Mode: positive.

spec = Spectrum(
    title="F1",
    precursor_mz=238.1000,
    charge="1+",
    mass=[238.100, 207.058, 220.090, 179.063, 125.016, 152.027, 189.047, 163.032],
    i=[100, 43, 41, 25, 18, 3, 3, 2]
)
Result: [M+H]+, C13H16ClNO, CNC1(c2ccccc2Cl)CCCCC1=O, Ketamine [level 2]. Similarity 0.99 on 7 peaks. Retention 208 s.
Peak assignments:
- m/z 125.016 C7H6Cl+ chlorobenzyl
- m/z 152.027 C8H7ClN+ (loss of C5H10O)
- m/z 163.032 C10H8Cl+ (loss of C3H9NO)
- m/z 179.063 C11H12Cl+ (loss of C2H5NO)
- m/z 189.047 C12H10Cl+ (loss of CH7NO)
- m/z 207.058 C12H12ClO+ (loss of CH5N)
- m/z 220.090 C13H15ClN+ (loss of H2O)
- m/z 238.100 C13H17ClNO+ precursor

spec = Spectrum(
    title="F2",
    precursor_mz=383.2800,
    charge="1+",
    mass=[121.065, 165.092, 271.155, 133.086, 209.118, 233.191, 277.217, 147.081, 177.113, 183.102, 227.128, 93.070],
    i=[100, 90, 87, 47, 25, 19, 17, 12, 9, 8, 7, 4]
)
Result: Composition C22H39O5+; not identified further. Class: Benzene and substituted derivatives. Retention 369 s.
Peak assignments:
- m/z 93.070 C7H9+
- m/z 121.065 C8H9O+
- m/z 147.081 C10H11O+
- m/z 165.092 C10H13O2+
- m/z 183.102 C10H15O3+
- m/z 209.118 C12H17O3+
- m/z 227.128 C12H19O4+
- m/z 233.191 C16H25O+
- m/z 271.155 C14H23O5+
- m/z 277.217 C18H29O2+

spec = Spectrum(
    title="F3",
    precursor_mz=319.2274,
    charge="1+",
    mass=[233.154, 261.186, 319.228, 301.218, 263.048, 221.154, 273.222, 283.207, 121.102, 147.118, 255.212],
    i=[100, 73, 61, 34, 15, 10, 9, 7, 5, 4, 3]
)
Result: Composition C20H31O3+; not identified further. Retention 288 s.
Peak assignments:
- m/z 121.102 C9H13+
- m/z 221.154 C14H21O2+ (loss of C6H10O)
- m/z 233.154 C15H21O2+ (loss of C5H10O)
- m/z 261.186 C17H25O2+ (loss of C3H6O)
- m/z 273.222 C19H29O+ (loss of CH2O2)
- m/z 283.207 C20H27O+ (loss of 2 H2O)
- m/z 301.218 C20H29O2+ (loss of H2O)
- m/z 319.228 C20H31O3+ precursor

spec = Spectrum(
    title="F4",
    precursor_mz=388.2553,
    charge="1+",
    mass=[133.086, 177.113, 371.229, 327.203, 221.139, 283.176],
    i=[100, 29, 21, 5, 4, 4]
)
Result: Best structure, with high confidence: Octaethylene glycol, OCCOCCOCCOCCOCCOCCOCCOCCO (C16H34O9, [M+NH4]+). Class: Organooxygen compounds. Retention 137 s.
Peak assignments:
- m/z 133.086 C6H13O3+ (piece *CCOCCOCCO)
- m/z 177.113 C8H17O4+ (piece *CCOCCOCCOCCO)
- m/z 327.203 C14H31O8+ (piece *OCCOCCOCCOCCOCCOCCOCCO)
- m/z 371.229 C16H35O9+ (loss of NH3)
Possible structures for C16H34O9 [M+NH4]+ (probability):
- Octaethylene glycol, OCCOCCOCCOCCOCCOCCOCCOCCO: 0.92
- something else: 0.08

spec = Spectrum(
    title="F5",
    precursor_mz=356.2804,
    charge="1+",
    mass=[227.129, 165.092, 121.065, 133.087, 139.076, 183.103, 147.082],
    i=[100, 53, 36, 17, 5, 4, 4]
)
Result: Composition C20H38NO4+; not identified further. Class: Benzene and substituted derivatives. Retention 383 s.
Peak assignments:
- m/z 121.065 C8H9O+
- m/z 139.076 C8H11O2+
- m/z 165.092 C10H13O2+
- m/z 183.103 C10H15O3+
- m/z 227.129 C12H19O4+

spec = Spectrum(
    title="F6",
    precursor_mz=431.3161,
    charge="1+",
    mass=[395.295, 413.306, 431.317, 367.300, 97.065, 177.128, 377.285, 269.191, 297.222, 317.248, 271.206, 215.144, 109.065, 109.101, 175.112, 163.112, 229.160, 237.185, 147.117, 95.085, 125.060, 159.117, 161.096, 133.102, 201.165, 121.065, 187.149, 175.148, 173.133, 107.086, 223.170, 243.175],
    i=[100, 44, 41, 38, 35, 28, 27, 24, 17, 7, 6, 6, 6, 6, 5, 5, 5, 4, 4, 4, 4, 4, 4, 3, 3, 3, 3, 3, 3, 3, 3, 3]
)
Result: [M+H]+ of C27H42O4; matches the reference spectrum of CC(CCCC(C)C1CCC2C3C(O)CC4=CC(=O)CCC4(C)C3CCC12C)C(=O)O. The isomer CC(CCCC(C)C1CCC2C3C(O)C=C4CC(=O)CCC4(C)C3CCC12C)C(=O)O fits about as well. Compound class: Lipids and lipid-like molecules > Steroids and steroid derivatives. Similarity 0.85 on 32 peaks. Retention 266 s.
Peak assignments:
- m/z 95.085 C7H11+
- m/z 97.065 C6H9O+
- m/z 107.086 C8H11+
- m/z 109.101 C8H13+
- m/z 125.060 C7H9O2+
- m/z 133.102 C10H13+
- m/z 147.117 C11H15+
- m/z 159.117 C12H15+
- m/z 163.112 C11H15O+
- m/z 173.133 C13H17+
- m/z 175.112 C12H15O+
- m/z 177.128 C12H17O+
- m/z 187.149 C14H19+
- m/z 201.165 C15H21+
- m/z 215.144 C15H19O+
- m/z 229.160 C16H21O+
- m/z 237.185 C15H25O2+
- m/z 243.175 C17H23O+
- m/z 269.191 C19H25O+
- m/z 271.206 C19H27O+
- m/z 297.222 C21H29O+
- m/z 317.248 C21H33O2+
- m/z 367.300 C26H39O+ (loss of CH2O2 + H2O)
- m/z 377.285 C27H37O+ (loss of 3 H2O)
- m/z 395.295 C27H39O2+ (loss of 2 H2O)
- m/z 413.306 C27H41O3+ (loss of H2O)
- m/z 431.317 C27H43O4+ precursor

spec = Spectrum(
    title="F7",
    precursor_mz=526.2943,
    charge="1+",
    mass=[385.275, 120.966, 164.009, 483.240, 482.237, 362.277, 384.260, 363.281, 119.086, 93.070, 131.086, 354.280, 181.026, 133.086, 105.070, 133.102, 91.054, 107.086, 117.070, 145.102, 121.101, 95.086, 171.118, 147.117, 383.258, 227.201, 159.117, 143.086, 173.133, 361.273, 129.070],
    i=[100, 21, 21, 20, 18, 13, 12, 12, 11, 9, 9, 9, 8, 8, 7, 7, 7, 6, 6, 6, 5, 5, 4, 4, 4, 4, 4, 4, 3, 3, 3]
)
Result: lysophosphatidylethanolamine; LPE 22:6; C27H44NO7P; [M+H]+. The chain is known only by its carbons and double bonds. Retention 401 s.
Peak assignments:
- m/z 91.054 C7H7+
- m/z 93.070 C7H9+
- m/z 95.086 C7H11+
- m/z 105.070 C8H9+
- m/z 107.086 C8H11+
- m/z 117.070 C9H9+
- m/z 119.086 C9H11+
- m/z 121.101 C9H13+
- m/z 131.086 C10H11+
- m/z 133.102 C10H13+
- m/z 145.102 C11H13+
- m/z 171.118 C13H15+
- m/z 181.026 C5H10O5P+
- m/z 354.280 C24H36NO+
- m/z 385.275 C25H37O3+
- m/z 483.240 C24H38NO7P+•

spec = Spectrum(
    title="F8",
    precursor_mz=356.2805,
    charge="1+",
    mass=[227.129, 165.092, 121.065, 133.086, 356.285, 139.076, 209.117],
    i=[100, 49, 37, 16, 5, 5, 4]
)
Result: Composition C20H38NO4+; not identified further. Class: Benzene and substituted derivatives. Retention 220 s.
Peak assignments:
- m/z 121.065 C8H9O+
- m/z 139.076 C8H11O2+
- m/z 165.092 C10H13O2+
- m/z 227.129 C12H19O4+
- m/z 356.285 C20H38NO4+ precursor

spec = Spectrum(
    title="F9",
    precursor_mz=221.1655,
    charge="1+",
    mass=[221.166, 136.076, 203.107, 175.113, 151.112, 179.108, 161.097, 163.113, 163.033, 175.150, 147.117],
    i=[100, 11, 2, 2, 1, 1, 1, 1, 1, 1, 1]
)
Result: C13H21N2O+; most likely C13H20N2O as [M+H]+. No structure assigned. Retention 210 s.
Peak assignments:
- m/z 136.076 C8H10NO+ (loss of C5H11N)
- m/z 147.117 C11H15+ (loss of C2H6N2O)
- m/z 151.112 C10H15O+ (loss of C3H6N2)
- m/z 161.097 C11H13O+ (loss of C2H8N2)
- m/z 163.113 C11H15O+ (loss of C2H6N2)
- m/z 175.113 C12H15O+ (loss of CH6N2)
- m/z 221.166 C13H21N2O+ precursor
Possible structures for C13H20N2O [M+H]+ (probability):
- prilocaine, CCCNC(C)C(=O)Nc1ccccc1C: 0.26
- something else: 0.74

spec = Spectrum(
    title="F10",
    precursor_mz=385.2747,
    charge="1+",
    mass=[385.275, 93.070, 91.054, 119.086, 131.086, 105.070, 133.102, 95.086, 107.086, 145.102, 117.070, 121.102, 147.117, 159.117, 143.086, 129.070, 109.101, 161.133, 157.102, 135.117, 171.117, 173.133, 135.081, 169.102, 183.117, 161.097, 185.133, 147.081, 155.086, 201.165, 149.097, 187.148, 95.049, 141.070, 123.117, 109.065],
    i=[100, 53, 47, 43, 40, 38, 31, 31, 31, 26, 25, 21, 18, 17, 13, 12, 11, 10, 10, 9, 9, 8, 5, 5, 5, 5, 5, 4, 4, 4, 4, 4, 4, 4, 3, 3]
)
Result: Composition C25H37O3+; not identified further. Retention 387 s.
Peak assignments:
- m/z 91.054 C7H7+
- m/z 93.070 C7H9+
- m/z 95.049 C6H7O+
- m/z 95.086 C7H11+
- m/z 105.070 C8H9+
- m/z 107.086 C8H11+
- m/z 109.065 C7H9O+
- m/z 109.101 C8H13+
- m/z 117.070 C9H9+
- m/z 119.086 C9H11+
- m/z 121.102 C9H13+
- m/z 123.117 C9H15+
- m/z 129.070 C10H9+
- m/z 131.086 C10H11+
- m/z 133.102 C10H13+
- m/z 135.081 C9H11O+
- m/z 135.117 C10H15+
- m/z 141.070 C11H9+
- m/z 143.086 C11H11+
- m/z 145.102 C11H13+
- m/z 147.081 C10H11O+
- m/z 147.117 C11H15+
- m/z 149.097 C10H13O+
- m/z 155.086 C12H11+
- m/z 157.102 C12H13+
- m/z 159.117 C12H15+
- m/z 161.097 C11H13O+
- m/z 161.133 C12H17+
- m/z 169.102 C13H13+
- m/z 171.117 C13H15+
- m/z 173.133 C13H17+
- m/z 183.117 C14H15+
- m/z 185.133 C14H17+
- m/z 187.148 C14H19+
- m/z 201.165 C15H21+
- m/z 385.275 C25H37O3+ precursor

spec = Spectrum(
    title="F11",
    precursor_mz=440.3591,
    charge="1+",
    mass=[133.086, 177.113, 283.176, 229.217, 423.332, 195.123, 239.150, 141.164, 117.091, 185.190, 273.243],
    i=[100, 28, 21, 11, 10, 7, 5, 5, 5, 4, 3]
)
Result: C22H50NO7+; most likely C22H46O7 as [M+NH4]+. No structure assigned. Class: Organooxygen compounds. Retention 365 s.
Peak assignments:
- m/z 117.091 C6H13O2+
- m/z 133.086 C6H13O3+
- m/z 141.164 C10H21+
- m/z 177.113 C8H17O4+
- m/z 195.123 C8H19O5+
- m/z 229.217 C14H29O2+
- m/z 239.150 C10H23O6+
- m/z 283.176 C12H27O7+
- m/z 423.332 C22H47O7+ (loss of NH3)
Possible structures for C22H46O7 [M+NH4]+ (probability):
- CCCCCCCCCCOCCOCCOCCOCCOCCOCCO: 0.48
- CC(C)CCCCCCCOCCOCCOCCOCCOCCOCCO: 0.05
- something else: 0.47

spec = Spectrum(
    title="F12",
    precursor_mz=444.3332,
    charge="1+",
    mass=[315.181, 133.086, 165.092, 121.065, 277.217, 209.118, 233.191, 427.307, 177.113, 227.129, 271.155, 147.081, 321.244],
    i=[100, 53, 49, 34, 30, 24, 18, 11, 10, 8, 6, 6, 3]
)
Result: Composition C24H46NO6+; not identified further. Class: Benzene and substituted derivatives. Retention 363 s.
Peak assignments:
- m/z 121.065 C8H9O+
- m/z 147.081 C10H11O+
- m/z 165.092 C10H13O2+
- m/z 209.118 C12H17O3+
- m/z 227.129 C12H19O4+
- m/z 233.191 C16H25O+
- m/z 271.155 C14H23O5+
- m/z 315.181 C16H27O6+
- m/z 427.307 C24H43O6+ (loss of NH3)

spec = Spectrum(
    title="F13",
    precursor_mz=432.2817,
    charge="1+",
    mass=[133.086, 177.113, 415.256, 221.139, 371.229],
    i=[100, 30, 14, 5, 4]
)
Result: Best structure, with high confidence: Nonaethylene glycol, OCCOCCOCCOCCOCCOCCOCCOCCOCCO (C18H38O10, [M+NH4]+). Class: Organooxygen compounds. Retention 135 s.
Peak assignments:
- m/z 133.086 C6H13O3+ (piece *CCOCCOCCO)
- m/z 177.113 C8H17O4+ (piece *CCOCCOCCOCCO)
- m/z 221.139 C10H21O5+ (piece *CCOCCOCCOCCOCCO)
- m/z 415.256 C18H39O10+ (loss of NH3)
Possible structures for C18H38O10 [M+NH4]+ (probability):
- Nonaethylene glycol, OCCOCCOCCOCCOCCOCCOCCOCCOCCO: 0.92
- something else: 0.08

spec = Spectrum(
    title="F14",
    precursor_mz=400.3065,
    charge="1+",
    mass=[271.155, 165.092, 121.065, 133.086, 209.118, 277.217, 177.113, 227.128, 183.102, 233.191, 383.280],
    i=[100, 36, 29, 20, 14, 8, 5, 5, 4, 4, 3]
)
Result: Composition C22H42NO5+; not identified further. Retention 368 s.
Peak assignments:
- m/z 121.065 C8H9O+
- m/z 165.092 C10H13O2+
- m/z 183.102 C10H15O3+
- m/z 209.118 C12H17O3+
- m/z 227.128 C12H19O4+
- m/z 271.155 C14H23O5+

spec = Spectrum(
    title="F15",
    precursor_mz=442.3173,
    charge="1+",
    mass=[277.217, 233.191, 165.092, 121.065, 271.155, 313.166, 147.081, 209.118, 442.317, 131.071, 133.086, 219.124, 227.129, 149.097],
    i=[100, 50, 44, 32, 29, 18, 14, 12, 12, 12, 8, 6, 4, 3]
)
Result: C24H44NO6+; most likely C24H40O6 as [M+NH4]+. No structure assigned. Retention 400 s.
Peak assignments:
- m/z 121.065 C8H9O+
- m/z 131.071 C6H11O3+
- m/z 147.081 C10H11O+
- m/z 165.092 C10H13O2+
- m/z 209.118 C12H17O3+
- m/z 219.124 C10H19O5+
- m/z 227.129 C12H19O4+
- m/z 233.191 C16H25O+
- m/z 271.155 C14H23O5+
- m/z 277.217 C18H29O2+
- m/z 313.166 C16H25O6+
- m/z 442.317 C24H44NO6+ precursor

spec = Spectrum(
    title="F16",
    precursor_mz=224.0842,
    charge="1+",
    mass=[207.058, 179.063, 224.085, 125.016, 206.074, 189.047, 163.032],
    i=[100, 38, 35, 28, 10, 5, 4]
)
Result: Composition C12H15ClNO+; not identified further. Class: Benzene and substituted derivatives. Retention 200 s.
Peak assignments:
- m/z 125.016 C7H6Cl+ (loss of C5H9NO)
- m/z 179.063 C11H12Cl+ (loss of CH3NO)
- m/z 189.047 C12H10Cl+ (loss of H2O + NH3)
- m/z 206.074 C12H13ClN+ (loss of H2O)
- m/z 207.058 C12H12ClO+ (loss of NH3)
- m/z 224.085 C12H15ClNO+ precursor

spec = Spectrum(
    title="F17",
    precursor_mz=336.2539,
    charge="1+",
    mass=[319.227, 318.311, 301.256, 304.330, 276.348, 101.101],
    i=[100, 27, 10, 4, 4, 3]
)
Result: Composition C20H34NO3+; not identified further. Retention 348 s.
Peak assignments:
- m/z 319.227 C20H31O3+ (loss of NH3)
Possible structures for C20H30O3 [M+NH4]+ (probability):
- Oxymesterone, CC12CCC(=O)C(O)=C1CCC1C2CCC2(C)C1CCC2(C)O: 0.10
- something else: 0.90

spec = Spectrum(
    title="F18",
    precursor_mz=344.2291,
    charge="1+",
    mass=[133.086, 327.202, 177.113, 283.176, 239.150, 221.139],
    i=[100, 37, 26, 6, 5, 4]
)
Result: Best structure, with high confidence: heptaethylene glycol, OCCOCCOCCOCCOCCOCCOCCO (C14H30O8, [M+NH4]+). Class: Organooxygen compounds. Retention 157 s.
Peak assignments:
- m/z 133.086 C6H13O3+ (piece *CCOCCOCCO)
- m/z 177.113 C8H17O4+ (piece *CCOCCOCCOCCO)
- m/z 239.150 C10H23O6+ (piece *OCCOCCOCCOCCOCCO)
- m/z 283.176 C12H27O7+ (piece *OCCOCCOCCOCCOCCOCCO)
- m/z 327.202 C14H31O8+ (loss of NH3)
Possible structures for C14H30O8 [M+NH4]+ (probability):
- heptaethylene glycol, OCCOCCOCCOCCOCCOCCOCCO: 0.99
- something else: 0.01

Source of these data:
Acquired on: LTQ Velos ETD
Method: lipidomics LC-MS/MS positive mode
Run type: pooled QC
Study: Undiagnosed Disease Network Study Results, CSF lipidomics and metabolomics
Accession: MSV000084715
